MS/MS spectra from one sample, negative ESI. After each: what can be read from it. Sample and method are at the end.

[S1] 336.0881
• Peak: 264.067 / 21 "C16H10NO3-"
• Peak: 265.074 / 8
• Peak: 292.062 / 47 "C17H10NO4-"
• Peak: 293.070 / 67 "C17H11NO4-•"
• Peak: 306.042 / 4
• Peak: 307.085 / 4
• Peak: 321.065 / 88 "C18H11NO5-•"
• Peak: 336.088 / 100 "C19H14NO5- precursor"
Annotation?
Composition C19H14NO5-; not identified further. Energy setting: 27.5.

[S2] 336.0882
• Peak: 233.048 / 100
• Peak: 246.056 / 28
• Peak: 248.035 / 65
• Peak: 250.051 / 24 "C15H8NO3-"
• Peak: 262.051 / 81
• Peak: 263.059 / 31 "C16H9NO3-•"
• Peak: 277.038 / 62
• Peak: 278.046 / 65
• Peak: 278.082 / 21 "C17H12NO3-"
• Peak: 290.046 / 36
• Peak: 291.055 / 21 "C17H9NO4-•"
• Peak: 292.062 / 56 "C17H10NO4-"
• Peak: 305.034 / 43
• Peak: 306.041 / 87
• Peak: 306.077 / 44 "C18H12NO4-"
• Peak: 320.057 / 76 "C18H10NO5-"
• Peak: 321.064 / 51 "C18H11NO5-•"
• Peak: 336.088 / 62 "C19H14NO5- precursor"
What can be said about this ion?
Composition C19H14NO5-; not identified further. Energy setting: 27.5.

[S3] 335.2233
• Peak: 59.014 / 2 "C2H3O2-"
• Peak: 90.887 / 1
• Peak: 91.951 / 1
• Peak: 96.960 / 4
• Peak: 133.052 / 1
• Peak: 134.037 / 2 "C8H6O2-•"
• Peak: 148.053 / 1
• Peak: 150.148 / 1
• Peak: 160.017 / 4
• Peak: 161.025 / 1 "C9H5O3-"
• Peak: 175.040 / 8 "C10H7O3-"
• Peak: 275.202 / 16 "C18H27O2-"
• Peak: 279.199 / 1
• Peak: 303.128 / 1
• Peak: 307.073 / 1
• Peak: 335.223 / 100 "C20H31O4- precursor"
Which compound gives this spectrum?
Composition C20H31O4-; not identified further. Energy setting: 27.5.

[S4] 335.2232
• Peak: 59.014 / 100 "C2H3O2-"
• Peak: 96.960 / 10
• Peak: 183.139 / 2
• Peak: 275.202 / 81 "C18H27O2-"
• Peak: 293.212 / 9 "C18H29O3-"
• Peak: 335.226 / 12 "C20H31O4- precursor"
Annotation?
Composition C20H31O4-; not identified further. Energy setting: 27.5.

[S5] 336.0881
• Peak: 219.070 / 1
• Peak: 234.057 / 2
• Peak: 247.064 / 2
• Peak: 248.071 / 2 "C16H10NO2-"
• Peak: 249.080 / 9 "C16H11NO2-•"
• Peak: 264.068 / 4 "C16H10NO3-"
• Peak: 278.047 / 12
• Peak: 290.047 / 2
• Peak: 291.054 / 1
• Peak: 292.062 / 28 "C17H10NO4-"
• Peak: 306.041 / 36
• Peak: 320.057 / 58 "C18H10NO5-"
• Peak: 321.064 / 9 "C18H11NO5-•"
• Peak: 336.088 / 100 "C19H14NO5- precursor"
Annotation?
Composition C19H14NO5-; not identified further. Energy setting: 27.5.

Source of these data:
Organism listed for the study: Coptis chinensis
Mass spectrometer: Q Exactive
Study: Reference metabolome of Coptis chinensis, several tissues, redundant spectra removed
